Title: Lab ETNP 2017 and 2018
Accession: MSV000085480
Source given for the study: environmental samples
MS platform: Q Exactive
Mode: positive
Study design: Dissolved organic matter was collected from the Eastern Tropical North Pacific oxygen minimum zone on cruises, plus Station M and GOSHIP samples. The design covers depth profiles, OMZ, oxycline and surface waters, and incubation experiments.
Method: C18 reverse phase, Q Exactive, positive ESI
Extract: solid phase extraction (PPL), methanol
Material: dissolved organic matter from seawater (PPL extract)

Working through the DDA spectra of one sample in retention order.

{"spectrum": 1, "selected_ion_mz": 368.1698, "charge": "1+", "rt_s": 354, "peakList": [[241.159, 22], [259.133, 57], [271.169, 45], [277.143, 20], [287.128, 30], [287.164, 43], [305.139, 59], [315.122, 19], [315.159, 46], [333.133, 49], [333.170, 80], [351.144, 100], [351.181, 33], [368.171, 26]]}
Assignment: Ion C18H26NO7+, likely [M+NH4]+ of C18H22O7; structure open. Confidence 0.98.
Peaks: 241.159 = C17H21O+ (loss of CH5NO6) | 259.133 = C16H19O3+ (loss of C2H7NO4) | 277.143 = C16H21O4+ (loss of C2H5NO3) | 287.128 = C17H19O4+ (loss of CH7NO3) | 305.139 = C17H21O5+ (loss of CH5NO2) | 315.122 = C18H19O5+ (loss of 2 H2O + NH3) | 333.133 = C18H21O6+ (loss of H2O + NH3) | 351.144 = C18H23O7+ (loss of NH3) | 368.171 = C18H26NO7+ (precursor)

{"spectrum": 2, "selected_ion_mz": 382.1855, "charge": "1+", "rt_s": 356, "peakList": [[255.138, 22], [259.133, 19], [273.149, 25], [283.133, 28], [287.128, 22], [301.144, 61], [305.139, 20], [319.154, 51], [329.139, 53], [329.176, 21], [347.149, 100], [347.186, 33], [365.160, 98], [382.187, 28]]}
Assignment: Ion C19H28NO7+, likely [M+NH4]+ of C19H24O7; structure open. Confidence 0.97.
Peaks: 255.138 = C17H19O2+ (loss of C2H9NO5) | 259.133 = C16H19O3+ (loss of C3H9NO4) | 273.149 = C17H21O3+ (loss of C2H7NO4) | 283.133 = C18H19O3+ (loss of CH9NO4) | 287.128 = C17H19O4+ (loss of C2H9NO3) | 301.144 = C18H21O4+ (loss of CH7NO3) | 305.139 = C17H21O5+ (loss of C2H7NO2) | 319.154 = C18H23O5+ (loss of CH5NO2) | 329.139 = C19H21O5+ (loss of 2 H2O + NH3) | 347.149 = C19H23O6+ (loss of H2O + NH3) | 365.160 = C19H25O7+ (loss of NH3) | 382.187 = C19H28NO7+ (precursor)

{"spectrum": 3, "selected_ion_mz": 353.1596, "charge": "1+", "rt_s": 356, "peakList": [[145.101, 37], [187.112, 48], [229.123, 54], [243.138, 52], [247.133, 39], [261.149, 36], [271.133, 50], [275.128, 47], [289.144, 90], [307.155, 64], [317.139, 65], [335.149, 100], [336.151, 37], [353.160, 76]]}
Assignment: Ion C18H25O7+, likely [M+H]+ of C18H24O7; structure open. Confidence 0.88.
Peaks: 145.101 = C11H13+ | 187.112 = C13H15O+ (loss of C5H10O6) | 229.123 = C15H17O2+ (loss of C3H8O5) | 243.138 = C16H19O2+ (loss of C2H6O5) | 247.133 = C15H19O3+ (loss of C3H6O4) | 261.149 = C16H21O3+ (loss of C2H4O4) | 271.133 = C17H19O3+ (loss of CH6O4) | 275.128 = C16H19O4+ (loss of C2H6O3) | 289.144 = C17H21O4+ (loss of CH2O2 + H2O) | 307.155 = C17H23O5+ (loss of CH2O2) | 317.139 = C18H21O5+ (loss of 2 H2O) | 335.149 = C18H23O6+ (loss of H2O) | 353.160 = C18H25O7+ (precursor)

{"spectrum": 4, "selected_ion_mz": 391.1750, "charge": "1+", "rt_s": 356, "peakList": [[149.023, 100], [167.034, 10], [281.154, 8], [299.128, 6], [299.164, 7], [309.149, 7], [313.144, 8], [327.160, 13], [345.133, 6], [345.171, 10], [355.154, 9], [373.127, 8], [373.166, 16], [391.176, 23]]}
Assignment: Composition C21H27O7+; not identified further. Confidence 1.00.
Peaks: 149.023 = C8H5O3+ | 167.034 = C8H7O4+ | 281.154 = C19H21O2+ (loss of C2H6O5) | 299.128 = C18H19O4+ (loss of C3H8O3) | 299.164 = C19H23O3+ (loss of C2H4O4) | 309.149 = C20H21O3+ (loss of CH6O4) | 313.144 = C19H21O4+ (loss of C2H6O3) | 327.160 = C20H23O4+ (loss of CH2O2 + H2O) | 345.133 = C19H21O6+ (loss of C2H6O) | 345.171 = C20H25O5+ (loss of CH2O2) | 355.154 = C21H23O5+ (loss of 2 H2O) | 373.166 = C21H25O6+ (loss of H2O) | 391.176 = C21H27O7+ (precursor)

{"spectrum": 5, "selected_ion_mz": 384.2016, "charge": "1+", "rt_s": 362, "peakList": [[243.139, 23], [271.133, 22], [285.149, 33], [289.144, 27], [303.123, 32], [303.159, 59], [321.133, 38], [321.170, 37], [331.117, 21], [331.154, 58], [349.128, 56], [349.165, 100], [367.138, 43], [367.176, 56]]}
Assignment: Ion C19H30NO7+, likely [M+NH4]+ of C19H26O7; structure open. Confidence 0.98.
Peaks: 243.139 = C16H19O2+ (loss of C3H11NO5) | 271.133 = C17H19O3+ (loss of C2H11NO4) | 285.149 = C18H21O3+ (loss of CH9NO4) | 289.144 = C17H21O4+ (loss of C2H9NO3) | 303.123 = C17H19O5+ (loss of C2H11NO2) | 303.159 = C18H23O4+ (loss of CH7NO3) | 321.133 = C17H21O6+ (loss of C2H9NO) | 321.170 = C18H25O5+ (loss of CH5NO2) | 331.154 = C19H23O5+ (loss of 2 H2O + NH3) | 349.165 = C19H25O6+ (loss of H2O + NH3) | 367.176 = C19H27O7+ (loss of NH3)

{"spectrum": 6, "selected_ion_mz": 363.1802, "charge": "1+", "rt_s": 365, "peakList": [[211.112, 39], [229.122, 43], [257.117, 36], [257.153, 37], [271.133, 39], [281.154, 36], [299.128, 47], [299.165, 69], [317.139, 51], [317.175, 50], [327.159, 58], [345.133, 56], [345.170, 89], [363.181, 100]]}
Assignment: Composition C20H27O6+; not identified further. Confidence 1.00.
Peaks: 211.112 = C15H15O+ (loss of C5H12O5) | 229.122 = C15H17O2+ (loss of C5H10O4) | 257.117 = C16H17O3+ (loss of C4H10O3) | 257.153 = C17H21O2+ (loss of C3H6O4) | 271.133 = C17H19O3+ (loss of C3H8O3) | 281.154 = C19H21O2+ (loss of CH6O4) | 299.128 = C18H19O4+ (loss of C2H8O2) | 299.165 = C19H23O3+ (loss of CH2O2 + H2O) | 317.139 = C18H21O5+ (loss of C2H6O) | 317.175 = C19H25O4+ (loss of CH2O2) | 327.159 = C20H23O4+ (loss of 2 H2O) | 345.170 = C20H25O5+ (loss of H2O) | 363.181 = C20H27O6+ (precursor)

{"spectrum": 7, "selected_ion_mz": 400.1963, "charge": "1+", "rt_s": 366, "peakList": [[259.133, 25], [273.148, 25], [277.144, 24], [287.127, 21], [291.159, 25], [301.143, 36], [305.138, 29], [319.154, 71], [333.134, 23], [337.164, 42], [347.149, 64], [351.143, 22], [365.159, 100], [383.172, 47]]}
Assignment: Ion C19H30NO8+, likely [M+NH4]+ of C19H26O8; structure open. Confidence 0.97.
Peaks: 259.133 = C16H19O3+ (loss of C3H11NO5) | 273.148 = C17H21O3+ (loss of C2H9NO5) | 277.144 = C16H21O4+ (loss of C3H9NO4) | 287.127 = C17H19O4+ (loss of C2H11NO4) | 291.159 = C17H23O4+ (loss of C2H7NO4) | 301.143 = C18H21O4+ (loss of CH9NO4) | 305.138 = C17H21O5+ (loss of C2H9NO3) | 319.154 = C18H23O5+ (loss of CH7NO3) | 333.134 = C18H21O6+ (loss of CH9NO2) | 337.164 = C18H25O6+ (loss of CH5NO2) | 347.149 = C19H23O6+ (loss of 2 H2O + NH3) | 351.143 = C18H23O7+ (loss of CH7NO) | 365.159 = C19H25O7+ (loss of H2O + NH3)

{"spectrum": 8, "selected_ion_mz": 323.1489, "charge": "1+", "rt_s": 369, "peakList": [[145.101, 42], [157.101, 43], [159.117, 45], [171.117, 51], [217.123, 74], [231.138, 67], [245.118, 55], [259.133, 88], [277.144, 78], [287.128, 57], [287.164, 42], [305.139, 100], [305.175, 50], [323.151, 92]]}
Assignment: Composition C17H23O6+; not identified further. Confidence 1.00.
Peaks: 145.101 = C11H13+ (loss of C6H10O6) | 157.101 = C12H13+ (loss of C5H10O6) | 159.117 = C12H15+ (loss of C5H8O6) | 171.117 = C13H15+ (loss of C4H8O6) | 217.123 = C14H17O2+ (loss of C3H6O4) | 231.138 = C15H19O2+ (loss of C2H4O4) | 245.118 = C15H17O3+ (loss of C2H6O3) | 259.133 = C16H19O3+ (loss of CH2O2 + H2O) | 277.144 = C16H21O4+ (loss of CH2O2) | 287.128 = C17H19O4+ (loss of 2 H2O) | 305.139 = C17H21O5+ (loss of H2O) | 323.151 = C17H23O6+ (precursor)

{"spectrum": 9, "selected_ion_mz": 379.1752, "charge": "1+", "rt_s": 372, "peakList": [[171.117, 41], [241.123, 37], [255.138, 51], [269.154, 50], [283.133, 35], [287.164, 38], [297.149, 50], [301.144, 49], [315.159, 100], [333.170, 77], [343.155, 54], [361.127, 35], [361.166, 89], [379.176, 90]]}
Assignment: Composition C20H27O7+; not identified further. Confidence 1.00.
Peaks: 171.117 = C13H15+ | 241.123 = C16H17O2+ (loss of C4H10O5) | 255.138 = C17H19O2+ (loss of C3H8O5) | 269.154 = C18H21O2+ (loss of C2H6O5) | 283.133 = C18H19O3+ (loss of C2H8O4) | 287.164 = C18H23O3+ (loss of C2H4O4) | 297.149 = C19H21O3+ (loss of CH6O4) | 301.144 = C18H21O4+ (loss of C2H6O3) | 315.159 = C19H23O4+ (loss of CH2O2 + H2O) | 333.170 = C19H25O5+ (loss of CH2O2) | 343.155 = C20H23O5+ (loss of 2 H2O) | 361.166 = C20H25O6+ (loss of H2O) | 379.176 = C20H27O7+ (precursor)

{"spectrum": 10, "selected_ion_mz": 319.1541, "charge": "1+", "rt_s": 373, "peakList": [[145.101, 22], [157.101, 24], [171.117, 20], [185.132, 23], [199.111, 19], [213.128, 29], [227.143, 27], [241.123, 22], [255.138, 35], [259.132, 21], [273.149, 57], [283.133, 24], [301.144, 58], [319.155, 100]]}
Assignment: Composition C18H23O5+; not identified further. Confidence 1.00.
Peaks: 145.101 = C11H13+ (loss of C7H10O5) | 157.101 = C12H13+ (loss of C6H10O5) | 171.117 = C13H15+ (loss of C5H8O5) | 185.132 = C14H17+ (loss of C4H6O5) | 199.111 = C14H15O+ (loss of C4H8O4) | 213.128 = C15H17O+ (loss of C3H6O4) | 227.143 = C16H19O+ (loss of C2H4O4) | 241.123 = C16H17O2+ (loss of C2H6O3) | 255.138 = C17H19O2+ (loss of CH2O2 + H2O) | 259.132 = C16H19O3+ (loss of C2H4O2) | 273.149 = C17H21O3+ (loss of CH2O2) | 283.133 = C18H19O3+ (loss of 2 H2O) | 301.144 = C18H21O4+ (loss of H2O) | 319.155 = C18H23O5+ (precursor)

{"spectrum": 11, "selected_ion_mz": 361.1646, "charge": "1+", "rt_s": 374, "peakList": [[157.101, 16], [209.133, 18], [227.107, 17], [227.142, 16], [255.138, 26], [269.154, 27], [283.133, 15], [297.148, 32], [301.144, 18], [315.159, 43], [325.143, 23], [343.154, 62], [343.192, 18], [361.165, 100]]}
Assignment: Composition C20H25O6+; not identified further. Confidence 1.00.
Peaks: 157.101 = C12H13+ | 209.133 = C16H17+ (loss of C4H8O6) | 227.107 = C15H15O2+ (loss of C5H10O4) | 227.142 = C16H19O+ (loss of C4H6O5) | 255.138 = C17H19O2+ (loss of C3H6O4) | 269.154 = C18H21O2+ (loss of C2H4O4) | 283.133 = C18H19O3+ (loss of C2H6O3) | 297.148 = C19H21O3+ (loss of CH2O2 + H2O) | 301.144 = C18H21O4+ (loss of C2H4O2) | 315.159 = C19H23O4+ (loss of CH2O2) | 325.143 = C20H21O4+ (loss of 2 H2O) | 343.154 = C20H23O5+ (loss of H2O) | 361.165 = C20H25O6+ (precursor)

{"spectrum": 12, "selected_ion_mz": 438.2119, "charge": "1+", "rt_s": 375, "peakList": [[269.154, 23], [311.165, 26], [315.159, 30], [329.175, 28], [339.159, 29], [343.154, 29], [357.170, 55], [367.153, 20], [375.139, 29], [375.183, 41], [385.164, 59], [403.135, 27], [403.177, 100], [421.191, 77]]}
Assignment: Ion C22H32NO8+, likely [M+NH4]+ of C22H28O8; structure open. Confidence 0.94.
Peaks: 269.154 = C18H21O2+ (loss of C4H11NO6) | 311.165 = C20H23O3+ (loss of C2H9NO5) | 315.159 = C19H23O4+ (loss of C3H9NO4) | 329.175 = C20H25O4+ (loss of C2H7NO4) | 339.159 = C21H23O4+ (loss of CH9NO4) | 343.154 = C20H23O5+ (loss of C2H9NO3) | 357.170 = C21H25O5+ (loss of CH7NO3) | 403.177 = C22H27O7+ (loss of H2O + NH3)

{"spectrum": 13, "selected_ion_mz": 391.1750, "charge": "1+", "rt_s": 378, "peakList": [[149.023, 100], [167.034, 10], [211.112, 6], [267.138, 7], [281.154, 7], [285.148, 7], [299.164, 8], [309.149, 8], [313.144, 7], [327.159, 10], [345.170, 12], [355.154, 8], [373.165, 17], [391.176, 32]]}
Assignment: Composition C21H27O7+; not identified further. Confidence 1.00.
Peaks: 149.023 = C8H5O3+ | 167.034 = C8H7O4+ | 211.112 = C15H15O+ (loss of C6H12O6) | 267.138 = C18H19O2+ (loss of C3H8O5) | 281.154 = C19H21O2+ (loss of C2H6O5) | 285.148 = C18H21O3+ (loss of C3H6O4) | 299.164 = C19H23O3+ (loss of C2H4O4) | 309.149 = C20H21O3+ (loss of CH6O4) | 313.144 = C19H21O4+ (loss of C2H6O3) | 327.159 = C20H23O4+ (loss of CH2O2 + H2O) | 345.170 = C20H25O5+ (loss of CH2O2) | 355.154 = C21H23O5+ (loss of 2 H2O) | 373.165 = C21H25O6+ (loss of H2O) | 391.176 = C21H27O7+ (precursor)

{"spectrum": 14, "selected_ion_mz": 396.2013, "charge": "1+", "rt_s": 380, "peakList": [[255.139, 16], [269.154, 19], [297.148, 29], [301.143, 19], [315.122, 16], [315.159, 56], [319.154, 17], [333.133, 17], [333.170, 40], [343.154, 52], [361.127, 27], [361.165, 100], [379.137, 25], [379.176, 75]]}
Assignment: Ion C20H30NO7+, likely [M+NH4]+ of C20H26O7; structure open. Confidence 0.98.
Peaks: 255.139 = C17H19O2+ (loss of C3H11NO5) | 269.154 = C18H21O2+ (loss of C2H9NO5) | 297.148 = C19H21O3+ (loss of CH9NO4) | 301.143 = C18H21O4+ (loss of C2H9NO3) | 315.122 = C18H19O5+ (loss of C2H11NO2) | 315.159 = C19H23O4+ (loss of CH7NO3) | 319.154 = C18H23O5+ (loss of C2H7NO2) | 333.133 = C18H21O6+ (loss of C2H9NO) | 333.170 = C19H25O5+ (loss of CH5NO2) | 343.154 = C20H23O5+ (loss of 2 H2O + NH3) | 361.165 = C20H25O6+ (loss of H2O + NH3) | 379.176 = C20H27O7+ (loss of NH3)

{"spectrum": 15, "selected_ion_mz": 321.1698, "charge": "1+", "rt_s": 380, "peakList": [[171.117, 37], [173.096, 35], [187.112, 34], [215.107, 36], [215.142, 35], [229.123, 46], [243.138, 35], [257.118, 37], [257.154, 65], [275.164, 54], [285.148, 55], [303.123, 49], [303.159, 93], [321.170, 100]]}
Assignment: Composition C18H25O5+; not identified further. Confidence 1.00.
Peaks: 171.117 = C13H15+ (loss of C5H10O5) | 173.096 = C12H13O+ (loss of C6H12O4) | 187.112 = C13H15O+ (loss of C5H10O4) | 215.107 = C14H15O2+ (loss of C4H10O3) | 215.142 = C15H19O+ (loss of C3H6O4) | 229.123 = C15H17O2+ (loss of C3H8O3) | 243.138 = C16H19O2+ (loss of C2H6O3) | 257.118 = C16H17O3+ (loss of C2H8O2) | 257.154 = C17H21O2+ (loss of CH2O2 + H2O) | 275.164 = C17H23O3+ (loss of CH2O2) | 285.148 = C18H21O3+ (loss of 2 H2O) | 303.159 = C18H23O4+ (loss of H2O) | 321.170 = C18H25O5+ (precursor)

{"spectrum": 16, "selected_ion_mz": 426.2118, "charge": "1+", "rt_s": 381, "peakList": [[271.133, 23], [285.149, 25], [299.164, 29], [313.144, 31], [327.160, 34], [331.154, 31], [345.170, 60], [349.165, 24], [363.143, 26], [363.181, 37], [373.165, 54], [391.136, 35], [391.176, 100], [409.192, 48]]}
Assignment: Ion C21H32NO8+, likely [M+NH4]+ of C21H28O8; structure open. Confidence 0.96.
Peaks: 285.149 = C18H21O3+ (loss of C3H11NO5) | 299.164 = C19H23O3+ (loss of C2H9NO5) | 313.144 = C19H21O4+ (loss of C2H11NO4) | 327.160 = C20H23O4+ (loss of CH9NO4) | 331.154 = C19H23O5+ (loss of C2H9NO3) | 345.170 = C20H25O5+ (loss of CH7NO3) | 349.165 = C19H25O6+ (loss of C2H7NO2) | 363.181 = C20H27O6+ (loss of CH5NO2) | 373.165 = C21H25O6+ (loss of 2 H2O + NH3) | 391.176 = C21H27O7+ (loss of H2O + NH3)

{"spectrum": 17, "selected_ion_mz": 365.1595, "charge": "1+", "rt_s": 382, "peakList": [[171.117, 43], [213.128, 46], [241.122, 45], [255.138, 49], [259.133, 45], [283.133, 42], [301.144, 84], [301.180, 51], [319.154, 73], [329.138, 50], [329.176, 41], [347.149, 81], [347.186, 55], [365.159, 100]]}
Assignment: Composition C19H25O7+; not identified further. Confidence 1.00.
Peaks: 171.117 = C13H15+ (loss of C6H10O7) | 213.128 = C15H17O+ (loss of C4H8O6) | 241.122 = C16H17O2+ (loss of C3H8O5) | 255.138 = C17H19O2+ (loss of C2H6O5) | 259.133 = C16H19O3+ (loss of C3H6O4) | 283.133 = C18H19O3+ (loss of CH6O4) | 301.144 = C18H21O4+ (loss of CH2O2 + H2O) | 319.154 = C18H23O5+ (loss of CH2O2) | 329.138 = C19H21O5+ (loss of 2 H2O) | 347.149 = C19H23O6+ (loss of H2O) | 365.159 = C19H25O7+ (precursor)

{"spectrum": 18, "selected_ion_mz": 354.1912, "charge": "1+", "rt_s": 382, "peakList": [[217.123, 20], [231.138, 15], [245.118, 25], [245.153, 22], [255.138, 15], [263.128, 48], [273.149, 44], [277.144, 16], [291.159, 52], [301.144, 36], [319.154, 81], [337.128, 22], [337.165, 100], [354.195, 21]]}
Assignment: Ion C18H28NO6+, likely [M+NH4]+ of C18H24O6; structure open. Confidence 0.97.
Peaks: 217.123 = C14H17O2+ (loss of C4H11NO4) | 231.138 = C15H19O2+ (loss of C3H9NO4) | 245.118 = C15H17O3+ (loss of C3H11NO3) | 245.153 = C16H21O2+ (loss of C2H7NO4) | 255.138 = C17H19O2+ (loss of CH9NO4) | 263.128 = C15H19O4+ (loss of C3H9NO2) | 273.149 = C17H21O3+ (loss of CH7NO3) | 277.144 = C16H21O4+ (loss of C2H7NO2) | 291.159 = C17H23O4+ (loss of CH5NO2) | 301.144 = C18H21O4+ (loss of 2 H2O + NH3) | 319.154 = C18H23O5+ (loss of H2O + NH3) | 337.165 = C18H25O6+ (loss of NH3) | 354.195 = C18H28NO6+ (precursor)

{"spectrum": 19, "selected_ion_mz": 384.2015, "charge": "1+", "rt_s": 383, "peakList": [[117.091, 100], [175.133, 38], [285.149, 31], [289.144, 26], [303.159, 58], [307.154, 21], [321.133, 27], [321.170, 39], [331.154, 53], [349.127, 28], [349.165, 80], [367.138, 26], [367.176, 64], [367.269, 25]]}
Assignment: Ion C19H30NO7+, likely [M+NH4]+ of C19H26O7; structure open. Confidence 0.97.
Peaks: 117.091 = C6H13O2+ | 175.133 = C9H19O3+ | 285.149 = C18H21O3+ (loss of CH9NO4) | 289.144 = C17H21O4+ (loss of C2H9NO3) | 303.159 = C18H23O4+ (loss of CH7NO3) | 307.154 = C17H23O5+ (loss of C2H7NO2) | 321.133 = C17H21O6+ (loss of C2H9NO) | 321.170 = C18H25O5+ (loss of CH5NO2) | 331.154 = C19H23O5+ (loss of 2 H2O + NH3) | 349.165 = C19H25O6+ (loss of H2O + NH3) | 367.176 = C19H27O7+ (loss of NH3)

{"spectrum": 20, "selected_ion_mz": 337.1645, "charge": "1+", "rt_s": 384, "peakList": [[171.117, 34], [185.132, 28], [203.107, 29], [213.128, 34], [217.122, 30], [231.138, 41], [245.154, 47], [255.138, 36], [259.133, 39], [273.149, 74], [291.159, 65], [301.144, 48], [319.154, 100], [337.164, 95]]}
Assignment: Composition C18H25O6+; not identified further. Confidence 1.00.
Peaks: 171.117 = C13H15+ (loss of C5H10O6) | 185.132 = C14H17+ (loss of C4H8O6) | 203.107 = C13H15O2+ (loss of C5H10O4) | 213.128 = C15H17O+ (loss of C3H8O5) | 217.122 = C14H17O2+ (loss of C4H8O4) | 231.138 = C15H19O2+ (loss of C3H6O4) | 245.154 = C16H21O2+ (loss of C2H4O4) | 255.138 = C17H19O2+ (loss of CH6O4) | 259.133 = C16H19O3+ (loss of C2H6O3) | 273.149 = C17H21O3+ (loss of CH2O2 + H2O) | 291.159 = C17H23O4+ (loss of CH2O2) | 301.144 = C18H21O4+ (loss of 2 H2O) | 319.154 = C18H23O5+ (loss of H2O) | 337.164 = C18H25O6+ (precursor)
